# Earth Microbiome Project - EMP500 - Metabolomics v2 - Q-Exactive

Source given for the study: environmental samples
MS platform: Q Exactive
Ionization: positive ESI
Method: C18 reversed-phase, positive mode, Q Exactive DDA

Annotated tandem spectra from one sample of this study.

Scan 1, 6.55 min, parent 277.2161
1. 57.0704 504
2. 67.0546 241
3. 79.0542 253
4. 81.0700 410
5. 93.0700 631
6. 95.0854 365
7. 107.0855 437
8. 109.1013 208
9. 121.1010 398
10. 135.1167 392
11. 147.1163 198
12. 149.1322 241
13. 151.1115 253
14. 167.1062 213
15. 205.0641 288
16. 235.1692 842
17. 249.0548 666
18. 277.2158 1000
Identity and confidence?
Ion formula C18H29O2+; adduct and structure open. Estimated probability 1.00.
Peak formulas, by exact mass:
277.2158 C18H29O2+ precursor
235.1692 C15H23O2+ (loss of C3H6)
167.1062 C10H15O2+
151.1115 C10H15O+
149.1322 C11H17+
147.1163 C11H15+
135.1167 C10H15+
121.1010 C9H13+
109.1013 C8H13+
107.0855 C8H11+
95.0854 C7H11+
93.0700 C7H9+
81.0700 C6H9+
79.0542 C6H7+
67.0546 C5H7+
57.0704 C4H9+

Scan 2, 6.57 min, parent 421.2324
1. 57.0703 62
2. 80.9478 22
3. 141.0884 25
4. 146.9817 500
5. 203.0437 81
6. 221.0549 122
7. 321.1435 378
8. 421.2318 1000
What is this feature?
C18H39NaO7P+; most likely C18H39O7P as [M+Na]+. No structure assigned. Likely class: Organic phosphoric acids and derivatives. Estimated probability 0.99.
Candidates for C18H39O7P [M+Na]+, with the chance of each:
Tri(butoxyethyl)phosphate, CCCCOCCOP(=O)(OCCOCCCC)OCCOCCCC, p=0.17
something else, p=0.83
Peak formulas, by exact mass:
421.2318 C18H39NaO7P+ precursor
321.1435 C12H27NaO6P+
221.0549 C6H15NaO5P+
203.0437 C6H13NaO4P+
146.9817 C2H5NaO4P+
141.0884 C6H14NaO2+
57.0703 C4H9+

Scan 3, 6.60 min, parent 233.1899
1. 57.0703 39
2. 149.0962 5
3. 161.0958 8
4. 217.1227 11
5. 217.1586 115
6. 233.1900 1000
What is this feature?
Ion formula C16H25O+; adduct and structure open. Estimated probability 0.99.
Peak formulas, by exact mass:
233.1900 C16H25O+ precursor
217.1586 C15H21O+ (loss of CH4)
161.0958 C11H13O+ (loss of C5H12)
149.0962 C10H13O+ (loss of C6H12)
57.0703 C4H9+

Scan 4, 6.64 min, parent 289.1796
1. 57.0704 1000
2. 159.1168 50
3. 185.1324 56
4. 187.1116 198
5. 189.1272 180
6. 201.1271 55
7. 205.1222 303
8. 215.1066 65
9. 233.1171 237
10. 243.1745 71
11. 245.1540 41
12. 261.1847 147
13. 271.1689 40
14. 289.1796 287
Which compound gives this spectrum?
Ion formula C18H25O3+; adduct and structure open. Estimated probability 0.99.
Peak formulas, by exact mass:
289.1796 C18H25O3+ precursor
271.1689 C18H23O2+ (loss of H2O)
261.1847 C17H25O2+ (loss of CO)
245.1540 C16H21O2+ (loss of C2H4O)
243.1745 C17H23O+ (loss of CH2O2)
233.1171 C14H17O3+ (loss of C4H8)
215.1066 C14H15O2+ (loss of C4H10O)
205.1222 C13H17O2+ (loss of C5H8O)
201.1271 C14H17O+ (loss of C4H8O2)
189.1272 C13H17O+
187.1116 C13H15O+
185.1324 C14H17+
159.1168 C12H15+
57.0704 C4H9+

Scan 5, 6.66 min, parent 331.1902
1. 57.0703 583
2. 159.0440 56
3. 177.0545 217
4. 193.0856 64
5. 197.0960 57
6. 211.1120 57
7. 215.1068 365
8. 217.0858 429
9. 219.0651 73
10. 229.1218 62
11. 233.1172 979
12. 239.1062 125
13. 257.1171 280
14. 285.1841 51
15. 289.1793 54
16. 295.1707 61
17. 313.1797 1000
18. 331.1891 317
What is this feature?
Ion formula C20H27O4+; adduct and structure open. Estimated probability 1.00.
Peak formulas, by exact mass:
331.1891 C20H27O4+ precursor
313.1797 C20H25O3+ (loss of H2O)
289.1793 C18H25O3+ (loss of C2H2O)
285.1841 C19H25O2+ (loss of CH2O2)
257.1171 C16H17O3+ (loss of C4H10O)
233.1172 C14H17O3+ (loss of C6H10O)
229.1218 C15H17O2+
219.0651 C12H11O4+
217.0858 C13H13O3+
215.1068 C14H15O2+
211.1120 C15H15O+
197.0960 C14H13O+
193.0856 C11H13O3+
177.0545 C10H9O3+
159.0440 C10H7O2+
57.0703 C4H9+

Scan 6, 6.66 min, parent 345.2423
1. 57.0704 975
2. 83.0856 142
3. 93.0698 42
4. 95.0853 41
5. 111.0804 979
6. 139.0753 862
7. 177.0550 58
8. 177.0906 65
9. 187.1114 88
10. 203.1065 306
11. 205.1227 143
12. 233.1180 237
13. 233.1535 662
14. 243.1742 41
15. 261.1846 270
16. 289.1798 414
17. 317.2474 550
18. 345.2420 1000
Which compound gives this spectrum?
Ion formula C22H33O3+; adduct and structure open. Estimated probability 1.00.
Peak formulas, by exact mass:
345.2420 C22H33O3+ precursor
317.2474 C21H33O2+ (loss of CO)
289.1798 C18H25O3+ (loss of C4H8)
261.1846 C17H25O2+ (loss of C5H8O)
243.1742 C17H23O+
233.1535 C15H21O2+
233.1180 C14H17O3+
205.1227 C13H17O2+
203.1065 C13H15O2+
187.1114 C13H15O+
177.0906 C11H13O2+
177.0550 C10H9O3+
139.0753 C8H11O2+
111.0804 C7H11O+
95.0853 C7H11+
93.0698 C7H9+
83.0856 C6H11+
57.0704 C4H9+

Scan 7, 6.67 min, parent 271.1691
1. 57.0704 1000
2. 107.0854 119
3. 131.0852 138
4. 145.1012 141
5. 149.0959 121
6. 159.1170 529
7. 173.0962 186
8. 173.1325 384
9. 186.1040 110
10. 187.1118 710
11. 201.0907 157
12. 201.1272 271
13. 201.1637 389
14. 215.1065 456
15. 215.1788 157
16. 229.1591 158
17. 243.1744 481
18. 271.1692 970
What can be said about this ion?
Ion formula C18H23O2+; adduct and structure open. Estimated probability 0.98.
Peak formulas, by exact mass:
271.1692 C18H23O2+ precursor
243.1744 C17H23O+ (loss of CO)
229.1591 C16H21O+ (loss of C2H2O)
215.1788 C16H23+ (loss of C2O2)
215.1065 C14H15O2+ (loss of C4H8)
201.1637 C15H21+ (loss of C3H2O2)
201.1272 C14H17O+ (loss of C4H6O)
201.0907 C13H13O2+ (loss of C5H10)
187.1118 C13H15O+ (loss of C5H8O)
186.1040 C13H14O+•
173.1325 C13H17+ (loss of C5H6O2)
173.0962 C12H13O+ (loss of C6H10O)
159.1170 C12H15+
149.0959 C10H13O+
145.1012 C11H13+
131.0852 C10H11+
107.0854 C8H11+
57.0704 C4H9+

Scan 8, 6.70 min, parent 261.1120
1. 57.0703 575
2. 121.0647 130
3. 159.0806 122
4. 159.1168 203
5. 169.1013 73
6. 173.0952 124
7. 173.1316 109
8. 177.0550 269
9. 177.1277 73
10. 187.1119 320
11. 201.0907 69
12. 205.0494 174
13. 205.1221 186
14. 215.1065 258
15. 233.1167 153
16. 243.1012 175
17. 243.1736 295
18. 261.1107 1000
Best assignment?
Ion formula C15H17O4+; adduct and structure open. Estimated probability 0.98.
Peak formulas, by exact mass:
261.1107 C15H17O4+ precursor
243.1012 C15H15O3+ (loss of H2O)
233.1167 C14H17O3+ (loss of CO)
215.1065 C14H15O2+ (loss of CH2O2)
205.1221 C13H17O2+ (loss of C2O2)
205.0494 C11H9O4+ (loss of C4H8)
201.0907 C13H13O2+ (loss of C2H4O2)
187.1119 C13H15O+ (loss of C2H2O3)
177.1277 C12H17O+ (loss of C3O3)
177.0550 C10H9O3+ (loss of C5H8O)
173.1316 C13H17+ (loss of C2O4)
173.0952 C12H13O+ (loss of C3H4O3)
169.1013 C13H13+ (loss of C2H4O4)
159.1168 C12H15+
159.0806 C11H11O+
121.0647 C8H9O+
57.0703 C4H9+

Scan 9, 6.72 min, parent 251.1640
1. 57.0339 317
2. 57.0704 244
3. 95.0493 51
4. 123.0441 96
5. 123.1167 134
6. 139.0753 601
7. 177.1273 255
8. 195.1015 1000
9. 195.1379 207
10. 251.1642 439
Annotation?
Ion formula C15H23O3+; adduct and structure open. Estimated probability 1.00.
Peak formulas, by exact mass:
251.1642 C15H23O3+ precursor
195.1379 C12H19O2+ (loss of C3H4O)
195.1015 C11H15O3+ (loss of C4H8)
177.1273 C12H17O+ (loss of C3H6O2)
139.0753 C8H11O2+
123.1167 C9H15+
123.0441 C7H7O2+
95.0493 C6H7O+
57.0704 C4H9+
57.0339 C3H5O+

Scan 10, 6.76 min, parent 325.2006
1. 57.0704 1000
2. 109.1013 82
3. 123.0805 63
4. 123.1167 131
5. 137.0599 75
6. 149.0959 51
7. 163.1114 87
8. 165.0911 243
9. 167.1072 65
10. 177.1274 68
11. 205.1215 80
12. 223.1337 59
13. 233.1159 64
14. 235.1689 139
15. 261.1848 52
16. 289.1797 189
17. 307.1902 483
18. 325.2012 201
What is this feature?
Ion formula C18H29O5+; adduct and structure open. Estimated probability 1.00.
Peak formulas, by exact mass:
325.2012 C18H29O5+ precursor
307.1902 C18H27O4+ (loss of H2O)
289.1797 C18H25O3+ (loss of 2 H2O)
261.1848 C17H25O2+ (loss of CH2O2 + H2O)
235.1689 C15H23O2+ (loss of C3H6O3)
223.1337 C13H19O3+
205.1215 C13H17O2+
177.1274 C12H17O+
167.1072 C10H15O2+
165.0911 C10H13O2+
163.1114 C11H15O+
149.0959 C10H13O+
137.0599 C8H9O2+
123.1167 C9H15+
123.0805 C8H11O+
109.1013 C8H13+
57.0704 C4H9+

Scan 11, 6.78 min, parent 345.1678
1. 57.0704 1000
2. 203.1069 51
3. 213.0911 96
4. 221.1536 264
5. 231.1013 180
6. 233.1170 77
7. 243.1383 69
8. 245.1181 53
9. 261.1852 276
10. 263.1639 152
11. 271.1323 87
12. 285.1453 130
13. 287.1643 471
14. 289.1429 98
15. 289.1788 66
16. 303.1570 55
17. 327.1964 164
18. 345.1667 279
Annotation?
No confident match or formula.

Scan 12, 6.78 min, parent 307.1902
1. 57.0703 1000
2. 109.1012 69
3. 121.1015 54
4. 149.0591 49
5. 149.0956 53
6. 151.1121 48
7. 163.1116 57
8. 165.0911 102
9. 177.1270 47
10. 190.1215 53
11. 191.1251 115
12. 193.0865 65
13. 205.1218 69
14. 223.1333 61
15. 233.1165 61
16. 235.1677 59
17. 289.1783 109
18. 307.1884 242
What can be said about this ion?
Ion formula C18H27O4+; adduct and structure open. Estimated probability 0.99.
Peak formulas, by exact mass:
307.1884 C18H27O4+ precursor
233.1165 C14H17O3+ (loss of C4H10O)
223.1333 C13H19O3+ (loss of C5H8O)
205.1218 C13H17O2+
193.0865 C11H13O3+
177.1270 C12H17O+
165.0911 C10H13O2+
163.1116 C11H15O+
151.1121 C10H15O+
149.0956 C10H13O+
149.0591 C9H9O2+
121.1015 C9H13+
109.1012 C8H13+
57.0703 C4H9+

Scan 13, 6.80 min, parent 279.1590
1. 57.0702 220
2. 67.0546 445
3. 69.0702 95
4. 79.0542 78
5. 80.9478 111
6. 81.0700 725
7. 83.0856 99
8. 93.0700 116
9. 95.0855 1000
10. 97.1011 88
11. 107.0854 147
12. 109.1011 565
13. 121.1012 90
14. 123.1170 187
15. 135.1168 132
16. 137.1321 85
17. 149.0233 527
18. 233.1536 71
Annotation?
Ion formula C16H23O4+; adduct and structure open. Estimated probability 1.00.
Peak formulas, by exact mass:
233.1536 C15H21O2+ (loss of CH2O2)
149.0233 C8H5O3+
137.1321 C10H17+
135.1168 C10H15+
123.1170 C9H15+
121.1012 C9H13+
109.1011 C8H13+
107.0854 C8H11+
97.1011 C7H13+
95.0855 C7H11+
93.0700 C7H9+
83.0856 C6H11+
81.0700 C6H9+
79.0542 C6H7+
69.0702 C5H9+
67.0546 C5H7+
57.0702 C4H9+

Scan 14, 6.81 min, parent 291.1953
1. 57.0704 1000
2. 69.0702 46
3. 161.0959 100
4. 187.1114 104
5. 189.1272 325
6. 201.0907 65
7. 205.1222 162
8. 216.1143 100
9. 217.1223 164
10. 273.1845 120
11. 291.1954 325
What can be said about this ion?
Ion formula C18H27O3+; adduct and structure open. Estimated probability 1.00.
Peak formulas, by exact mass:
291.1954 C18H27O3+ precursor
273.1845 C18H25O2+ (loss of H2O)
217.1223 C14H17O2+ (loss of C4H10O)
205.1222 C13H17O2+ (loss of C5H10O)
189.1272 C13H17O+
187.1114 C13H15O+
161.0959 C11H13O+
69.0702 C5H9+
57.0704 C4H9+

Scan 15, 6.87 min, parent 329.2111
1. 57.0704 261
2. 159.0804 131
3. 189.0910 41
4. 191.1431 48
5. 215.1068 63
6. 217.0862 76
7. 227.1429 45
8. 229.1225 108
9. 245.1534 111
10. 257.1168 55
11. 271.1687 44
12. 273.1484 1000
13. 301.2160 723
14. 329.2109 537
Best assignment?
Ion formula C21H29O3+; adduct and structure open. Estimated probability 1.00.
Peak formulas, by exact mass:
329.2109 C21H29O3+ precursor
301.2160 C20H29O2+ (loss of CO)
273.1484 C17H21O3+ (loss of C4H8)
271.1687 C18H23O2+ (loss of C3H6O)
257.1168 C16H17O3+ (loss of C5H12)
245.1534 C16H21O2+ (loss of C5H8O)
229.1225 C15H17O2+
227.1429 C16H19O+
217.0862 C13H13O3+
215.1068 C14H15O2+
191.1431 C13H19O+
189.0910 C12H13O2+
159.0804 C11H11O+
57.0704 C4H9+

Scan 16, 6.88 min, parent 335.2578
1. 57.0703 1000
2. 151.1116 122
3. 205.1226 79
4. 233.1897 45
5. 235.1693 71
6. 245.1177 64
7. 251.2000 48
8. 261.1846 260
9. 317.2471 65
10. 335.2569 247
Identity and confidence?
Ion formula C21H35O3+; adduct and structure open. Estimated probability 1.00.
Peak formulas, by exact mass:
335.2569 C21H35O3+ precursor
317.2471 C21H33O2+ (loss of H2O)
261.1846 C17H25O2+ (loss of C4H10O)
251.2000 C16H27O2+ (loss of C5H8O)
235.1693 C15H23O2+
233.1897 C16H25O+
205.1226 C13H17O2+
151.1116 C10H15O+
57.0703 C4H9+

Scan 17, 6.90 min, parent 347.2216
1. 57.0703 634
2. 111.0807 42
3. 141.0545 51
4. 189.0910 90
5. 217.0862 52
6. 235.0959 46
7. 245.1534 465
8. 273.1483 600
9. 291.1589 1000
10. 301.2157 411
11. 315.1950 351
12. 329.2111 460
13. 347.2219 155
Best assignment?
Ion formula C21H31O4+; adduct and structure open. Estimated probability 0.99.
Peak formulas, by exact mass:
347.2219 C21H31O4+ precursor
329.2111 C21H29O3+ (loss of H2O)
315.1950 C20H27O3+ (loss of CH4O)
301.2157 C20H29O2+ (loss of CH2O2)
291.1589 C17H23O4+ (loss of C4H8)
273.1483 C17H21O3+ (loss of C4H10O)
245.1534 C16H21O2+
235.0959 C13H15O4+
217.0862 C13H13O3+
189.0910 C12H13O2+
141.0545 C7H9O3+
111.0807 C7H11O+
57.0703 C4H9+

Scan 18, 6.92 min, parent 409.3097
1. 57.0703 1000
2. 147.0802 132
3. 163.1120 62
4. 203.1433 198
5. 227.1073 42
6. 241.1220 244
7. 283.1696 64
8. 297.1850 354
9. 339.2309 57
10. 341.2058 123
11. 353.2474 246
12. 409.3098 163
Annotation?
Ion formula C28H41O2+; adduct and structure open. Estimated probability 0.99.
Peak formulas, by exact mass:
409.3098 C28H41O2+ precursor
353.2474 C24H33O2+ (loss of C4H8)
339.2309 C23H31O2+ (loss of C5H10)
297.1850 C20H25O2+
283.1696 C19H23O2+
241.1220 C16H17O2+
227.1073 C15H15O2+
203.1433 C14H19O+
163.1120 C11H15O+
147.0802 C10H11O+
57.0703 C4H9+

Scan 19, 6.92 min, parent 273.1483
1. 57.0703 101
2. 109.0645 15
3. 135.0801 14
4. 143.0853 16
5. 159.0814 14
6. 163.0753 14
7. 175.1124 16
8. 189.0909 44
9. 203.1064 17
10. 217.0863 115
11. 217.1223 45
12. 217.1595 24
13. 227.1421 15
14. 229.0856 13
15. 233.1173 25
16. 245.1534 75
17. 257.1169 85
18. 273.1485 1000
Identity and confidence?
Ion formula C17H21O3+; adduct and structure open. Estimated probability 0.99.
Peak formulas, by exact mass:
273.1485 C17H21O3+ precursor
257.1169 C16H17O3+ (loss of CH4)
245.1534 C16H21O2+ (loss of CO)
233.1173 C14H17O3+ (loss of C3H4)
229.0856 C14H13O3+ (loss of C3H8)
227.1421 C16H19O+ (loss of CH2O2)
217.1595 C15H21O+ (loss of C2O2)
217.1223 C14H17O2+ (loss of C3H4O)
217.0863 C13H13O3+ (loss of C4H8)
203.1064 C13H15O2+ (loss of C4H6O)
189.0909 C12H13O2+ (loss of C5H8O)
175.1124 C12H15O+ (loss of C5H6O2)
163.0753 C10H11O2+
159.0814 C11H11O+
143.0853 C11H11+
135.0801 C9H11O+
109.0645 C7H9O+
57.0703 C4H9+

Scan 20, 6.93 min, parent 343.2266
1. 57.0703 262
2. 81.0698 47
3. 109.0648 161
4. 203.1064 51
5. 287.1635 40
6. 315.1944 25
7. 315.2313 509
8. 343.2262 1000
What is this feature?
Ion formula C22H31O3+; adduct and structure open. Estimated probability 0.99.
Peak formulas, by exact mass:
343.2262 C22H31O3+ precursor
315.2313 C21H31O2+ (loss of CO)
287.1635 C18H23O3+ (loss of C4H8)
203.1064 C13H15O2+
109.0648 C7H9O+
81.0698 C6H9+
57.0703 C4H9+
